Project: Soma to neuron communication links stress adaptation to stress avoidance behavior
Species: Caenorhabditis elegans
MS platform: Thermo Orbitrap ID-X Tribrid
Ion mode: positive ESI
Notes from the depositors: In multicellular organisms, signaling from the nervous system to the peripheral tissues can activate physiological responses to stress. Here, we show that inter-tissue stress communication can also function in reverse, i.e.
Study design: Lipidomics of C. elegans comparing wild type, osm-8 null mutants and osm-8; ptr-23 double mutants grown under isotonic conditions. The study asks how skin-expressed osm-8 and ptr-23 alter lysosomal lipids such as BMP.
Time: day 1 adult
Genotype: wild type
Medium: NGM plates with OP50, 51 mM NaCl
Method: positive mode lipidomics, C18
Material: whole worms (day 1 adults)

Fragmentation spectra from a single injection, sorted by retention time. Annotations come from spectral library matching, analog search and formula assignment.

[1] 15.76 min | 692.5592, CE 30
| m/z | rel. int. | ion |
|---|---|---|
| 74.0960 | 35 |  |
| 85.1011 | 422 | C6H13+ |
| 97.1012 | 36 |  |
| 99.1170 | 75 | C7H15+ |
| 113.1324 | 37 |  |
| 127.1484 | 35 |  |
| 268.2666 | 48 |  |
| 551.5392 | 999 | C36H71O3+ (loss of C2H8NO4P) |
| 552.5380 | 74 |  |
| 692.5559 | 63 | C38H79NO7P+ (precursor) |
What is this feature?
Ion formula C38H79NO7P+; adduct and structure open. Class: Glycerophospholipids. Confidence 0.96.

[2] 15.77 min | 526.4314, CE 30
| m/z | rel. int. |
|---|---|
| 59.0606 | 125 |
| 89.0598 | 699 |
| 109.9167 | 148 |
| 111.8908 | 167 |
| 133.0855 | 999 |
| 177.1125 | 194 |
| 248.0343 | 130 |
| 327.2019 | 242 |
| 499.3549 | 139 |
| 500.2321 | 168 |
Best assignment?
Ion C27H60NO8+, likely [M+NH4]+ of C27H56O8; structure open. Class: Organooxygen compounds. Confidence 0.94.
Structure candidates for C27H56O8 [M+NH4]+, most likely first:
  CCCCCCCCCCCCCOCCOCCOCCOCCOCCOCCOCCO 0.19
  CCCCCCCCCCCC(C)OCCOCCOCCOCCOCCOCCOCCO (in silico) 0.10
  none of these 0.71

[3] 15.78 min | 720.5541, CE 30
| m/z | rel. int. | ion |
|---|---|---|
| 81.0700 | 55 | C6H9+ |
| 85.1012 | 70 | C6H13+ |
| 95.0854 | 62 | C7H11+ |
| 97.1014 | 51 | C7H13+ |
| 109.1013 | 49 | C8H13+ |
| 123.1170 | 39 |  |
| 239.2376 | 44 |  |
| 579.4150 | 35 |  |
| 579.5348 | 999 | C37H71O4+ (loss of C2H8NO4P) |
| 580.5417 | 98 |  |
What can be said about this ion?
[M+H]+ of PE 34:0, C39H78NO8P (rule-based lipid annotation).

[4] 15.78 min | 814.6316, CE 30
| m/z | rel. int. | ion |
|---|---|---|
| 86.0962 | 30 |  |
| 124.9995 | 17 |  |
| 184.0733 | 999 | C5H15NO4P+ |
| 185.0764 | 12 |  |
| 814.6321 | 18 | C46H89NO8P+ (precursor) |
Identity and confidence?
Ion C46H89NO8P+, likely [M+H]+ of C46H88NO8P; structure open. Class: Glycerophospholipids. Confidence 1.00.

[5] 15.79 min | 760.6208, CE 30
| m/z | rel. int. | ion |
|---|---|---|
| 86.0961 | 22 |  |
| 124.9993 | 10 |  |
| 184.0732 | 999 | C5H15NO4P+ |
| 605.5516 | 41 |  |
What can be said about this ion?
Lipid PC O-35:1 (C43H86NO7P, [M+H]+); chains and positions are not fixed. Confidence 0.93.

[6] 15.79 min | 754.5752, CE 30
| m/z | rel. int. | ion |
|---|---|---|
| 81.0699 | 177 | C6H9+ |
| 83.0858 | 101 | C6H11+ |
| 93.0697 | 99 | C7H9+ |
| 95.0851 | 267 | C7H11+ |
| 109.1011 | 160 | C8H13+ |
| 294.3167 | 104 |  |
| 363.2891 | 999 | C23H39O3+ |
| 364.2926 | 984 |  |
| 392.2938 | 213 | C27H38NO+ |
| 393.2958 | 178 |  |
What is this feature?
Ion formula C43H81NO7P+; adduct and structure open. Class: Glycerophospholipids. Confidence 0.97.

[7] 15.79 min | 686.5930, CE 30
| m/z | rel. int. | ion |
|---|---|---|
| 75.9604 | 105 |  |
| 83.0489 | 112 | C5H7O+ |
| 85.0648 | 169 | C5H9O+ |
| 113.0595 | 999 | C6H9O2+ |
| 187.0957 | 257 | C9H15O4+ |
| 375.4545 | 119 |  |
| 415.5085 | 131 |  |
What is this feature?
Precursor ion composition C40H80NO7+; no structure assigned.

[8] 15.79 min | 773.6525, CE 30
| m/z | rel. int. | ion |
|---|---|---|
| 81.0696 | 47 | C6H9+ |
| 83.0855 | 33 |  |
| 95.0851 | 57 | C7H11+ |
| 97.1009 | 41 | C7H13+ |
| 109.1009 | 52 | C8H13+ |
| 184.0731 | 999 | C5H15NO4P+ |
| 293.2841 | 34 |  |
| 631.5657 | 55 |  |
| 632.5688 | 648 |  |
| 633.5716 | 78 |  |
Best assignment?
Lipid SM 39:1;O2 (C44H89N2O6P, [M+H]+); chains and positions are not fixed. Confidence 0.93.

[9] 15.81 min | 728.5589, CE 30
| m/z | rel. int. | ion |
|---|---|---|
| 77.8893 | 74 |  |
| 81.0702 | 91 | C6H9+ |
| 95.0856 | 113 | C7H11+ |
| 97.0647 | 65 | C6H9O+ |
| 109.1011 | 134 | C8H13+ |
| 337.2733 | 999 | C21H37O3+ |
| 392.2921 | 220 | C20H43NO4P+ |
Identity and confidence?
Ion formula C41H79NO7P+; adduct and structure open. Class: Glycerophospholipids. Confidence 0.99.

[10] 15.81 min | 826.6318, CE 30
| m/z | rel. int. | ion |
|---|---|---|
| 124.9999 | 19 |  |
| 184.0731 | 999 | C5H15NO4P+ |
| 643.5756 | 14 |  |
| 826.6345 | 17 | C47H89NO8P+ (precursor) |
Which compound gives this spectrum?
Ion formula probably C47H89NO8P+.

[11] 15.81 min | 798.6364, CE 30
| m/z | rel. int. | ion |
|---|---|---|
| 86.0964 | 103 | C5H12N+ |
| 146.9815 | 233 |  |
| 184.0731 | 999 | C5H15NO4P+ |
| 391.2405 | 26 |  |
| 518.2851 | 24 |  |
| 593.5496 | 76 | C38H73O4+ |
| 615.5360 | 158 | C43H69NO+• |
| 721.9061 | 26 |  |
| 739.5237 | 55 |  |
| 740.5554 | 24 |  |
Best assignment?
Ion C46H89NO7P+, likely [M+H]+ of C46H88NO7P; structure open. Class: Glycerophospholipids. Confidence 0.94.

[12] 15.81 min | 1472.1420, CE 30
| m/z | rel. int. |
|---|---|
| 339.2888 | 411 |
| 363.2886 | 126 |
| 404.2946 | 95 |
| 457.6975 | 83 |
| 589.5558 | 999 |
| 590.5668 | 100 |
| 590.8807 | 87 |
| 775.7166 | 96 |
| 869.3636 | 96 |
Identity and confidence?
No annotation.

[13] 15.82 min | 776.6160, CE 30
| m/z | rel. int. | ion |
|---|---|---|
| 86.0962 | 24 |  |
| 87.0996 | 11 |  |
| 125.0000 | 14 |  |
| 184.0732 | 999 | C5H15NO4P+ |
| 185.0766 | 233 |  |
| 186.0776 | 79 |  |
| 359.2579 | 13 |  |
What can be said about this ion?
Level 3: PC 35:0 | C43H86NO8P | [M+H]+.

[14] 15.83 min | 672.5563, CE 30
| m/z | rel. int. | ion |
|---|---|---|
| 81.0697 | 118 | C6H9+ |
| 89.0595 | 214 |  |
| 95.0853 | 152 | C7H11+ |
| 121.1009 | 112 | C9H13+ |
| 131.0851 | 118 | C10H11+ |
| 133.0858 | 228 |  |
| 201.1633 | 188 | C15H21+ |
| 267.2101 | 147 | C20H27+ |
| 353.3048 | 999 | C22H41O3+ |
| 359.2573 | 119 | C23H35O3+ |
Best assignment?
[M+NH4]+ of DG 19:1_20:5, C42H70O5 (rule-based lipid annotation).

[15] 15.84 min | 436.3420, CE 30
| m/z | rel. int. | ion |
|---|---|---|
| 81.9773 | 150 |  |
| 149.0228 | 999 | C8H5O3+ |
| 167.0342 | 347 | C8H7O4+ |
| 167.8068 | 158 |  |
| 397.1122 | 148 |  |
Best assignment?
Ion formula C26H46NO4+; adduct and structure open. Class: Benzene and substituted derivatives. Confidence 0.93.
Structure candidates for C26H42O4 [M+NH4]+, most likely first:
  Dinonyl phthalate, CCCCCCCCCOC(=O)c1ccccc1C(=O)OCCCCCCCCC 0.17
  Octyl decyl phthalate, CCCCCCCCCCOC(=O)c1ccccc1C(=O)OCCCCCCCC 0.04
  bis(2-ethylheptyl) benzene-1,2-dicarboxylate, CCCCCC(CC)COC(=O)c1ccccc1C(=O)OCC(CC)CCCCC 0.04
  2-octadecoxycarbonylbenzoic acid, CCCCCCCCCCCCCCCCCCOC(=O)c1ccccc1C(=O)O 0.04
  none of these 0.71

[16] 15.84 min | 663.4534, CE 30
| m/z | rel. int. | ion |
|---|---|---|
| 87.9813 | 28 |  |
| 208.0130 | 32 |  |
| 383.1415 | 44 |  |
| 399.6613 | 26 |  |
| 439.2038 | 280 |  |
| 495.2661 | 999 | C30H40O4P+ (loss of C12H24) |
| 496.2703 | 71 |  |
| 551.3293 | 642 |  |
| 552.3304 | 59 |  |
| 607.3919 | 298 |  |
What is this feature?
Tris(2,4-di-tert-butylphenyl)phosphate, C42H63O4P, [M+H]+, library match (level 2). SMILES CC(C)(C)c1ccc(OP(=O)(Oc2ccc(C(C)(C)C)cc2C(C)(C)C)Oc2ccc(C(C)(C)C)cc2C(C)(C)C)c(C(C)(C)C)c1. Compound class: Organic phosphoric acids and derivatives.

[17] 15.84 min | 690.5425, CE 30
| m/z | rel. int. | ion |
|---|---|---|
| 250.2512 | 132 |  |
| 285.2424 | 363 | C17H33O3+ |
| 299.2580 | 999 | C18H35O3+ |
| 313.2748 | 402 | C22H35N+• |
| 392.2928 | 119 | C20H43NO4P+ |
What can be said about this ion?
Ion C38H77NO7P+, likely [M+H]+ of C38H76NO7P; structure open. Class: Glycerophospholipids. Confidence 0.95.

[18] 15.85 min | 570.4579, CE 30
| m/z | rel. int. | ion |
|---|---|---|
| 89.0596 | 939 | C4H9O2+ |
| 133.0855 | 999 | C6H13O3+ |
| 177.1123 | 294 | C8H17O4+ |
| 371.2286 | 177 |  |
Best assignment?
Ion C29H64NO9+, likely [M+NH4]+ of C29H60O9; structure open. Class: Organooxygen compounds. Confidence 0.96.
Structure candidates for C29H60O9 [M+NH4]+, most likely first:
  CCCCCCCCCCCC(C)OCCOCCOCCOCCOCCOCCOCCOCCO 0.26
  CCCCCCCCCCCCCOCCOCCOCCOCCOCCOCCOCCOCCO 0.14
  CCCCCCCCCCC(CC)OCCOCCOCCOCCOCCOCCOCCOCCO (in silico) 0.04
  CCCCCCC(CCCCCC)OCCOCCOCCOCCOCCOCCOCCOCCO (in silico) 0.03
  none of these 0.53

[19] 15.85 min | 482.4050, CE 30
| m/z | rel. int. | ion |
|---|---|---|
| 89.0597 | 999 |  |
| 133.0860 | 766 |  |
| 177.1117 | 285 |  |
| 283.1744 | 337 | C12H27O7+ (loss of C13H29N) |
Identity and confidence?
Ion C25H56NO7+, likely [M+NH4]+ of C25H52O7; structure open. Class: Organooxygen compounds. Confidence 0.93.
Structure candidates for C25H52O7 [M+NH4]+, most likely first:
  CCCCCCCCCCCCCOCCOCCOCCOCCOCCOCCO 0.28
  CCCCCCCCCCCC(C)OCCOCCOCCOCCOCCOCCO (in silico) 0.06
  none of these 0.66

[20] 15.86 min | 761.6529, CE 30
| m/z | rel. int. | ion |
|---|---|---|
| 86.0963 | 26 |  |
| 125.0001 | 15 |  |
| 184.0732 | 999 | C5H15NO4P+ |
| 185.0765 | 38 |  |
Which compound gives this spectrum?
Ion C43H90N2O6P+, likely [M+H]+ of C43H89N2O6P; structure open. Class: Sphingolipids. Confidence 0.95.

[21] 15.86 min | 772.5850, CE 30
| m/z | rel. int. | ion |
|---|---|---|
| 86.0963 | 25 |  |
| 124.9997 | 18 |  |
| 184.0732 | 999 | C5H15NO4P+ |
| 631.5658 | 72 | C41H75O4+ (loss of C2H8NO4P) |
Annotation?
Ion formula C43H83NO8P+; adduct and structure open. Class: Glycerophospholipids. Confidence 1.00.

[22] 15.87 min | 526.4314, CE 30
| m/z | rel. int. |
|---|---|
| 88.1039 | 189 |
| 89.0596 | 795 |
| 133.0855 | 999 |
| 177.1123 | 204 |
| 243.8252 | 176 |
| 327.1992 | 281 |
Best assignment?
Ion C27H60NO8+, likely [M+NH4]+ of C27H56O8; structure open. Class: Organooxygen compounds. Confidence 0.97.
Structure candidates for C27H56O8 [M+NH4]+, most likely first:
  CCCCCCCCCCCCCOCCOCCOCCOCCOCCOCCOCCO 0.19
  CCCCCCCCCCCC(C)OCCOCCOCCOCCOCCOCCOCCO (in silico) 0.10
  none of these 0.71

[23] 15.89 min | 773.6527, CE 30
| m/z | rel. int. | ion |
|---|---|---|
| 86.0963 | 26 |  |
| 124.9996 | 14 |  |
| 184.0734 | 999 | C5H15NO4P+ |
| 185.0765 | 11 |  |
What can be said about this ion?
Lipid SM 39:1;O2 (C44H89N2O6P, [M+H]+); chains and positions are not fixed. Confidence 0.97.

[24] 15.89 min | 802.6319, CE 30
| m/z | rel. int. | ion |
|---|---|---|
| 86.0963 | 27 |  |
| 104.1067 | 14 |  |
| 124.9997 | 17 |  |
| 184.0733 | 999 | C5H15NO4P+ |
| 185.0765 | 49 |  |
Which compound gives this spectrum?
Level 3: PC 37:1 | C45H88NO8P | [M+H]+.

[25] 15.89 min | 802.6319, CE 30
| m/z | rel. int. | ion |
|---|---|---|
| 86.0963 | 28 |  |
| 124.9998 | 13 |  |
| 184.0733 | 999 | C5H15NO4P+ |
| 185.0761 | 11 |  |
| 802.6295 | 17 | C45H89NO8P+ (precursor) |
Best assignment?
Lipid PC 37:1 (C45H88NO8P, [M+H]+); chains and positions are not fixed. Confidence 1.00.

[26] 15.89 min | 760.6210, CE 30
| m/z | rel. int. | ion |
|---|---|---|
| 86.0962 | 23 |  |
| 124.9998 | 15 |  |
| 184.0732 | 999 | C5H15NO4P+ |
| 185.0767 | 16 |  |
| 760.6226 | 14 | C43H87NO7P+ (precursor) |
Which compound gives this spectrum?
Lipid PC O-35:1 (C43H86NO7P, [M+H]+); chains and positions are not fixed. Confidence 0.93.

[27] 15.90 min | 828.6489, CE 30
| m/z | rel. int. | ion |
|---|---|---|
| 125.0001 | 22 |  |
| 184.0732 | 999 | C5H15NO4P+ |
| 185.0784 | 15 |  |
| 231.9094 | 14 |  |
Which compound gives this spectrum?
Ion formula probably C47H91NO8P+.

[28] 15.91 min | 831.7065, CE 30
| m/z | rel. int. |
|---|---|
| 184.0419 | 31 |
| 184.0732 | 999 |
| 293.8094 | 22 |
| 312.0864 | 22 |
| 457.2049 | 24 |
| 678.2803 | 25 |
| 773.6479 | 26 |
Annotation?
No confident match or formula.

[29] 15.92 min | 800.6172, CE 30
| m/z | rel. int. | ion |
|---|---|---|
| 88.0014 | 36 |  |
| 109.1014 | 35 |  |
| 170.0581 | 85 | C4H13NO4P+ |
| 184.0732 | 999 | C5H15NO4P+ |
| 631.5662 | 380 | C41H75O4+ (loss of C4H12NO4P) |
| 632.5663 | 36 |  |
| 797.7621 | 39 |  |
What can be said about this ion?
Ion formula C45H87NO8P+; adduct and structure open. Class: Glycerophospholipids. Confidence 0.99.

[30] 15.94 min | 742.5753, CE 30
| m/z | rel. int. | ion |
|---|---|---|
| 81.0698 | 112 |  |
| 83.0855 | 91 |  |
| 95.0854 | 139 | C7H11+ |
| 97.1010 | 93 | C7H13+ |
| 109.1011 | 97 | C8H13+ |
| 337.2737 | 423 |  |
| 339.2892 | 999 | C21H39O3+ |
| 353.3045 | 217 | C22H41O3+ |
| 404.2919 | 207 | C21H43NO4P+ |
| 406.3076 | 87 |  |
What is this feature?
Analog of PE O-35:2; mass difference +26.0157, +C2H2. Formula C42H80NO7P, [M+H]+. Treat the relationship as a lead only.
